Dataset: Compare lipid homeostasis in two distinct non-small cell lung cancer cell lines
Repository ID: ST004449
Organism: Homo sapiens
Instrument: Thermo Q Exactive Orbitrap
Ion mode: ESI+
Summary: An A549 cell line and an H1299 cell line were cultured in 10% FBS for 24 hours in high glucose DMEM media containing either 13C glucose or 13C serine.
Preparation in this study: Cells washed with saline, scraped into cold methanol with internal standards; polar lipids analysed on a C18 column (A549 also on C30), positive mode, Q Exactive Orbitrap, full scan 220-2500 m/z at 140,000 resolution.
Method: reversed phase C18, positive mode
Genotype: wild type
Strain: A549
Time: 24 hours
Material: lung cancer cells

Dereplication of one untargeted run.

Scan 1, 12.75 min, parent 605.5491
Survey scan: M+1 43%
**High (> 40 %)** 95.0854 [C7H11+] 605.5493 [C39H73O4+ precursor] 57.0700 [C4H9+] 81.0698 [C6H9+] 71.0855 [C5H11+] 83.0854 [C6H11+] 109.1010 [C8H13+] 69.0698 [C5H9+] 67.0542 [C5H7+] 85.1010 [C6H13+] 97.1010 [C7H13+]
**Mid (10–40 %)** 121.1008 [C9H13+] 135.1165 [C10H15+] 111.1162 [C8H15+]
Annotation: Ion formula C39H73O4+; adduct and structure open. Likely class: Glycerolipids. Estimated probability 1.00.

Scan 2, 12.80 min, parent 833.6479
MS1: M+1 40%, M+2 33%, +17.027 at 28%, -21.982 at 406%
**High (> 40 %)** 650.5832 86.0964 [C5H12N+] 146.9815 [C2H5NaO4P+]
**Mid (10–40 %)** 774.5753 [C44H82NNaO6P+] 184.0731
**Low (≤ 10 %)** 610.5884 833.6505 [C47H91N2NaO6P+ precursor] 628.5995 71.0727 593.8851 185.0766 562.0272 487.7447 104.1067
Annotation: Ion C47H91N2NaO6P+, likely [M+Na]+ of C47H91N2O6P; structure open. Likely class: Sphingolipids. Estimated probability 0.96.

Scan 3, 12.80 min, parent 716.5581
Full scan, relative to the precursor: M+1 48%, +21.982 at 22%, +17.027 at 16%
**High (> 40 %)** 339.2883 [C21H39O3+]
**Mid (10–40 %)** 325.2725 [C20H37O3+] 69.0698 [C5H9+] 83.0854 [C6H11+] 81.0695 [C6H9+] 378.2756 [C19H41NO4P+] 97.1013 [C7H13+] 95.0853 [C7H11+] 353.3027 280.2988 [C19H38N+] 121.1009 [C9H13+] 109.1010 [C8H13+] 67.0541 [C5H7+] 135.1165 [C10H15+]
Annotation: Ion C40H79NO7P+, likely [M+H]+ of C40H78NO7P; structure open. Likely class: Glycerophospholipids. Estimated probability 0.93.

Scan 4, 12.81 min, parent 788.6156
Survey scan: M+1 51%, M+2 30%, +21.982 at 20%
**High (> 40 %)** 184.0731 [C5H15NO4P+]
**Low (≤ 10 %)** 86.0963 [C5H12N+] 124.9995
Annotation: [M+H]+ of PC 36:1, C44H86NO8P. Estimated probability 0.96.

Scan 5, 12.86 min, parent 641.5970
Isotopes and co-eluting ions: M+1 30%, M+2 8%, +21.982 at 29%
**High (> 40 %)** 105.0697 [C8H9+] 386.3405 [C26H44NO+] 358.3094 [C24H40NO+]
**Low (≤ 10 %)** 122.0962 [C8H12N+] 375.3351 [C24H43N2O+] 95.0854 356.1510 374.1089 207.9276 84.9491 238.8343 121.1011
Annotation: Ion C42H77N2O2+, likely [M+H]+ of C42H76N2O2; structure open. Estimated probability 0.91.
Possible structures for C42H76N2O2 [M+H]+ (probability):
  0.21 CCCCCCCCCCCCCCCCCC(=O)NCc1cccc(CNC(=O)CCCCCCCCCCCCCCC)c1 (in silico)
  0.79 something else

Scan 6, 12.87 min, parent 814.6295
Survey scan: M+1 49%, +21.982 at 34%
**High (> 40 %)** 184.0729 [C5H15NO4P+]
**Mid (10–40 %)** 86.0962 [C5H12N+]
**Low (≤ 10 %)** 146.9814 124.9996 631.5477
Annotation: Ion C46H89NO8P+, likely [M+H]+ of C46H88NO8P; structure open. Likely class: Glycerophospholipids. Estimated probability 0.99.

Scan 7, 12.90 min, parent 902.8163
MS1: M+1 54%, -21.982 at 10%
**High (> 40 %)** 603.5319 [C39H71O4+]
**Mid (10–40 %)** 95.0853 [C7H11+] 109.1011 [C8H13+] 97.1012 [C7H13+] 81.0696 [C6H9+] 83.0851 [C6H11+] 69.0697 [C5H9+] 265.2515 [C18H33O+] 121.1008 [C9H13+]
**Low (≤ 10 %)** 149.1321 [C11H17+] 146.9815 135.1164 [C10H15+] 107.0854 [C8H11+] 875.9696
Annotation: Lipid: TG 54:3 (C57H104O6, [M+NH4]+).

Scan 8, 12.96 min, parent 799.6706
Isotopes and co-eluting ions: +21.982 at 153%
**High (> 40 %)** 184.0731 [C5H15NO4P+]
**Low (≤ 10 %)** 86.0963 [C5H12N+] 124.9996 [C2H6O4P+] 185.0765
Annotation: Lipid: SM 41:2;O2 (C46H91N2O6P, [M+H]+).

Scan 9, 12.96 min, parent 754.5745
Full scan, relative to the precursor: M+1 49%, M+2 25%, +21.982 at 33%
**High (> 40 %)** 363.2883 [C23H39O3+] 391.3192 [C25H43O3+]
**Mid (10–40 %)** 95.0853 [C7H11+] 81.0697 [C6H9+] 67.0541 [C5H7+] 93.0697 [C7H9+] 392.2906 [C20H43NO4P+] 294.3151 [C20H40N+] 109.1008 [C8H13+] 121.1009 [C9H13+] 135.1165 [C10H15+] 107.0852 [C8H11+] 79.0540 [C6H7+] 83.0853 [C6H11+]
Annotation: Ion formula C43H81NO7P+; adduct and structure open. Likely class: Glycerophospholipids. Estimated probability 1.00.

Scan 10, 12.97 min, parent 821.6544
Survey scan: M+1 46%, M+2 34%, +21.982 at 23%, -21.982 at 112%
**High (> 40 %)** 184.0731
**Mid (10–40 %)** 638.5815 [C41H77NNaO2+] 86.0963 [C5H12N+] 146.9817 [C2H5NaO4P+]
**Low (≤ 10 %)** 185.0765 762.5704 124.9996 186.0783
Annotation: Ion formula C46H91N2NaO6P+; adduct and structure open. Likely class: Sphingolipids. Estimated probability 0.94.

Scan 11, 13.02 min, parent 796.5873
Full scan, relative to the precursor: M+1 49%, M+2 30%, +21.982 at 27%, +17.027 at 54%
**High (> 40 %)** 184.0731 [C5H15NO4P+]
**Mid (10–40 %)** 655.5614 369.3345 [C23H45O3+]
**Low (≤ 10 %)** 95.0855 [C7H11+] 86.0963 [C5H12N+] 57.0701 [C4H9+] 81.0697 [C6H9+] 91.0539 [C7H7+] 71.0854 [C5H11+] 164.0082 119.0855 [C9H11+] 203.1790 [C15H23+] 120.9658 67.0541
Annotation: Ion formula C45H83NO8P+; adduct and structure open. Likely class: Glycerophospholipids. Estimated probability 1.00.

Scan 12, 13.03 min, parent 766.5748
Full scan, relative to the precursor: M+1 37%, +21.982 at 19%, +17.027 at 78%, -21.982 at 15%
**High (> 40 %)** 184.0734 [C5H15NO4P+]
**Mid (10–40 %)** 95.0852 [C7H11+] 361.2716 [C23H37O3+] 81.0697 [C6H9+] 91.9915 93.0699 [C7H9+] 67.0542 [C5H7+] 308.3288 97.0647 [C6H9O+]
**Low (≤ 10 %)** 109.1013 [C8H13+] 406.3043 86.0962 [C5H12N+] 79.0537 [C6H7+] 91.0542 [C7H7+]
Annotation: ether phosphatidylcholine; PC O-36:5; C44H80NO7P; [M+H]+.

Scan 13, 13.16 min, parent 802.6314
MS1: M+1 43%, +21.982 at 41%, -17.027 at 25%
**High (> 40 %)** 184.0732 [C5H15NO4P+]
**Low (≤ 10 %)** 86.0963 [C5H12N+] 124.9994 185.0766
Annotation: Fragments are those of a phosphatidylcholine. Mass fits PC 37:1, C45H88NO8P, as [M+H]+.

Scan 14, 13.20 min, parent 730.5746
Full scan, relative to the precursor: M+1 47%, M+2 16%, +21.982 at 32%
**High (> 40 %)** 339.2885 [C21H39O3+]
**Mid (10–40 %)** 392.2913 [C20H43NO4P+] 83.0853 [C6H11+] 294.3148 [C20H40N+] 95.0855 [C7H11+] 81.0697 [C6H9+] 69.0698 [C5H9+] 97.1010 [C7H13+]
**Low (≤ 10 %)** 67.0541 [C5H7+] 121.1007 [C9H13+] 135.1163 [C10H15+] 109.1011 [C8H13+] 57.0701 [C4H9+] 93.0698 [C7H9+]
Annotation: Ion formula C41H81NO7P+; adduct and structure open. Likely class: Glycerophospholipids. Estimated probability 1.00.

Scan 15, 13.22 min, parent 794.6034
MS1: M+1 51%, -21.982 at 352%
**High (> 40 %)** 146.9815 [C2H5NaO4P+] 184.0732 86.0963 [C5H12N+]
**Mid (10–40 %)** 264.2676 [C18H34N+] 81.0697 [C6H9+] 307.2971 [C19H40NaO+] 95.0854 [C7H11+] 735.5270 [C41H77NaO7P+] 57.0700 [C4H9+] 67.0542 [C5H7+] 69.0698 [C5H9+] 91.9910 97.1007 [C7H13+]
**Low (≤ 10 %)** 83.0853 [C6H11+]
Annotation: [M+Na]+ of PC O-36:2, C44H86NO7P. This ion alone may not settle the call. Estimated probability 0.90.

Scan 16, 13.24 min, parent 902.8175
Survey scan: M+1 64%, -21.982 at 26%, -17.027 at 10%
**High (> 40 %)** 603.5322 [C39H71O4+]
**Mid (10–40 %)** 95.0853 [C7H11+] 265.2526 [C18H33O+] 69.0698 [C5H9+] 81.0698 [C6H9+] 97.1010 [C7H13+] 83.0854 [C6H11+] 121.1009 [C9H13+] 135.1165 [C10H15+] 109.1011 [C8H13+] 184.0735
**Low (≤ 10 %)** 111.1165 [C8H15+] 93.0695 [C7H9+] 123.1166 [C9H15+]
Annotation: Level 3: TG 54:3 | C57H104O6 | [M+NH4]+.

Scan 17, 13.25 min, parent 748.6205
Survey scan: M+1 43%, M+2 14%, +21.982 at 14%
**High (> 40 %)** 184.0732 [C5H15NO4P+]
**Low (≤ 10 %)** 86.0963 [C5H12N+] 124.9993 262.8382 230.0474 91.9922 290.7324
Annotation: Level 3: PC O-34:0 | C42H86NO7P | [M+H]+.

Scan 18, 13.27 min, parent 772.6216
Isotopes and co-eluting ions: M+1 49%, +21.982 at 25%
**High (> 40 %)** 184.0731 [C5H15NO4P+]
**Low (≤ 10 %)** 86.0962 [C5H12N+] 264.2675 [C18H34N+] 124.9994
Annotation: [M+H]+ of PC O-36:2, C44H86NO7P (rule-based lipid annotation).

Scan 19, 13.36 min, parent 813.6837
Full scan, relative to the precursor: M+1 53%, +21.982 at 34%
**High (> 40 %)** 184.0730 [C5H15NO4P+]
**Low (≤ 10 %)** 86.0962 [C5H12N+] 124.9996
Annotation: Level 3: SM 42:2;O2 | C47H93N2O6P | [M+H]+. Sum composition; the individual chains are not resolved.

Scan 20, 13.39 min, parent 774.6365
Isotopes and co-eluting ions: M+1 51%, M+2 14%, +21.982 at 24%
**High (> 40 %)** 184.0731 [C5H15NO4P+]
**Low (≤ 10 %)** 86.0962 [C5H12N+] 124.9997
Annotation: [M+H]+ of PC O-36:1, C44H88NO7P (rule-based lipid annotation).

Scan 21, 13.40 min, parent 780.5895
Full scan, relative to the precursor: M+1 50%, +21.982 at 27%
**High (> 40 %)** 361.2727 [C23H37O3+] 420.3224 [C22H47NO4P+] 184.0728 [C5H15NO4P+] 322.3463 [C22H44N+] 81.0696 [C6H9+] 67.0542 [C5H7+] 95.0854 [C7H11+] 91.0539 [C7H7+]
**Mid (10–40 %)** 79.0541 [C6H7+] 93.0696 [C7H9+] 119.0853 [C9H11+] 105.0697 [C8H9+] 121.1009 [C9H13+] 203.1793 [C15H23+]
Annotation: Ion formula C45H83NO7P+; adduct and structure open. Likely class: Glycerophospholipids. Estimated probability 1.00.

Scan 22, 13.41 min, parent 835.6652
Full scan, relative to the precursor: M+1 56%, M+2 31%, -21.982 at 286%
**High (> 40 %)** 652.5984 [C42H79NNaO2+]
**Mid (10–40 %)** 776.5921 [C44H84NNaO6P+] 146.9815 [C2H5NaO4P+] 86.0962 [C5H12N+]
**Low (≤ 10 %)** 184.0731 612.6033 [C40H79NNaO+] 835.6662 [C47H93N2NaO6P+ precursor] 71.0728 801.8161
Annotation: [M+Na]+ of SM 42:2;O2, C47H93N2O6P. Estimated probability 0.96.

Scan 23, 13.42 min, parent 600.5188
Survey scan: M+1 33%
**High (> 40 %)** 383.3154 [C23H43O4+] 57.0701 [C4H9+] 439.3777 [C27H51O4+] 95.0854 [C7H11+] 109.1012 [C8H13+] 71.0854 [C5H11+] 127.1116 [C8H15O+] 411.3443
**Mid (10–40 %)** 85.1010 [C6H13+] 183.1735 [C12H23O+] 81.0697 [C6H9+] 91.9915 355.2865 155.1427 [C10H19O+]
Annotation: [M+NH4]+ of TG 32:0, C35H66O6 (rule-based lipid annotation). Only the total of carbons and double bonds is known.

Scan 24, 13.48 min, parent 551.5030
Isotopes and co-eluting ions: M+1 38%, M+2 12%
**High (> 40 %)** 57.0700 [C4H9+] 551.5012 [C35H67O4+ precursor] 71.0854 [C5H11+] 95.0854 [C7H11+] 85.1009 [C6H13+]
**Mid (10–40 %)** 81.0697 [C6H9+] 109.1009 [C8H13+] 83.0854 [C6H11+] 97.1010 [C7H13+] 69.0697 [C5H9+] 67.0542 [C5H7+] 123.1165 [C9H15+] 239.2356 [C16H31O+]
**Low (≤ 10 %)** 137.1319 [C10H17+]
Annotation: Ion formula C35H67O4+; adduct and structure open. Likely class: Glycerolipids. Estimated probability 1.00.

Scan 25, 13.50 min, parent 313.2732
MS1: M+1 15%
**High (> 40 %)** 313.2726 [C19H37O3+ precursor] 57.0700 [C4H9+] 71.0854 [C5H11+] 85.1010 [C6H13+]
**Mid (10–40 %)** 299.0620 95.0853 [C7H11+] 57.0336 [C3H5O+] 83.0854 [C6H11+] 181.0829 81.0697 [C6H9+] 97.1010 [C7H13+] 123.1164 [C9H15+] 67.0541 [C5H7+] 69.0697 [C5H9+]
Annotation: Ion formula C19H37O3+; adduct and structure open. Likely class: Glycerolipids. Estimated probability 1.00.

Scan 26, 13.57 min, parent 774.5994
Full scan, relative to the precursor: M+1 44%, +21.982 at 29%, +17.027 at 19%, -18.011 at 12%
**High (> 40 %)** 184.0730 [C5H15NO4P+] 633.5804 [C41H77O4+]
**Mid (10–40 %)** 95.0854 [C7H11+] 81.0697 [C6H9+] 57.0700 [C4H9+] 71.0854 [C5H11+] 97.1009 [C7H13+] 109.1008 [C8H13+] 83.0852 [C6H11+] 85.1008 [C6H13+] 67.0541 [C5H7+] 69.0699 [C5H9+]
**Low (≤ 10 %)** 123.1166 [C9H15+] 135.1167 [C10H15+]
Annotation: Ion formula C43H85NO8P+; adduct and structure open. Likely class: Glycerophospholipids. Estimated probability 1.00.

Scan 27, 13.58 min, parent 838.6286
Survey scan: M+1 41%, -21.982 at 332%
**High (> 40 %)** 146.9815 [C2H5NaO4P+] 184.0731 86.0964 [C5H12N+]
**Mid (10–40 %)** 655.5574 633.5773 [C39H78NaO4+] 779.5677
**Low (≤ 10 %)** 95.0854 [C7H11+] 71.0855 [C5H11+] 654.6021 [C40H80NO5+] 695.0992 81.0697 [C6H9+] 83.0857 [C6H11+] 185.0771 189.2182
Annotation: [M+Na]+ of PC 38:1, C46H90NO8P. This ion alone may not settle the call. Estimated probability 0.93.

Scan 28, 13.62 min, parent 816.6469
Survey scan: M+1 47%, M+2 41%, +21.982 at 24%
**High (> 40 %)** 184.0731 [C5H15NO4P+]
**Low (≤ 10 %)** 86.0963 [C5H12N+] 124.9994 185.0764
Annotation: Fragments are those of a phosphatidylcholine. Mass fits PC 38:1, C46H90NO8P, as [M+H]+.

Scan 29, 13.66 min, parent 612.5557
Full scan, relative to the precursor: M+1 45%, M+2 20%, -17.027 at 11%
**High (> 40 %)** 313.2729 [C19H37O3+] 339.2884 [C21H39O3+]
**Mid (10–40 %)** 577.5187 [C37H69O4+] 95.0850 [C7H11+] 57.0700 [C4H9+] 109.1007 [C8H13+] 81.0699 [C6H9+] 83.0854 [C6H11+] 71.0854 [C5H11+] 69.0698 [C5H9+] 85.1009 [C6H13+] 97.1010 [C7H13+] 67.0541 [C5H7+]
**Low (≤ 10 %)** 135.1166 [C10H15+]
Annotation: diacylglycerol; DG 16:0_18:1; C37H70O5; [M+NH4]+.

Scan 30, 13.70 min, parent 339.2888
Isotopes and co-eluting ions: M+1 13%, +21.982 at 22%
**High (> 40 %)** 339.2885 [C21H39O3+ precursor] 69.0698 [C5H9+] 83.0854 [C6H11+] 95.0852 [C7H11+] 97.1009 [C7H13+]
**Mid (10–40 %)** 81.0697 [C6H9+] 121.1009 [C9H13+] 57.0699 [C4H9+] 135.1164 [C10H15+] 55.0543 [C4H7+] 109.1009 [C8H13+] 57.0335 [C3H5O+] 71.0852 [C5H11+] 265.2516 [C18H33O+]
Annotation: Ion formula C21H39O3+; adduct and structure open. Likely class: Glycerolipids. Estimated probability 1.00.

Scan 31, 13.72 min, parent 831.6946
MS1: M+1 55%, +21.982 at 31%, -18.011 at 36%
**High (> 40 %)** 184.0730 [C5H15NO4P+]
**Low (≤ 10 %)** 86.0962 [C5H12N+] 124.9996
Annotation: Ion formula C47H96N2O7P+; adduct and structure open. This ion alone may not settle the call. Estimated probability 0.91.

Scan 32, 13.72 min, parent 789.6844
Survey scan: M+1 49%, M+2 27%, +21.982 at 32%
**High (> 40 %)** 184.0730 [C5H15NO4P+]
**Low (≤ 10 %)** 86.0962 [C5H12N+] 124.9995
Annotation: Level 3: SM 40:0;O2 | C45H93N2O6P | [M+H]+.

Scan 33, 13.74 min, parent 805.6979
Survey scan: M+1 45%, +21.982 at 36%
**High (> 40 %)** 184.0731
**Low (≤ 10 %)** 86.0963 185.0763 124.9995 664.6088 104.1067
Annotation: No annotation.
